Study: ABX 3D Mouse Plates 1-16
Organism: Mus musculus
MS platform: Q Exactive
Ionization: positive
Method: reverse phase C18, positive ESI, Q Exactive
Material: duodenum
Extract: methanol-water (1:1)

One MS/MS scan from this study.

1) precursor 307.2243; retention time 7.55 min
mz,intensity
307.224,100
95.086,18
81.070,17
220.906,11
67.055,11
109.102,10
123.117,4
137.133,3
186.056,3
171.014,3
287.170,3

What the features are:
1 (307.2243): Composition C17H32NaO3+; not identified further. This ion alone may not settle the call. Confidence 0.97.
Peak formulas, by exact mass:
  67.055 = C5H7+
  81.070 = C6H9+
  95.086 = C7H11+
  109.102 = C8H13+ loss of C9H19NaO3
  123.117 = C9H15+ loss of C8H17NaO3
  137.133 = C10H17+ loss of C7H15NaO3
  307.224 = precursor
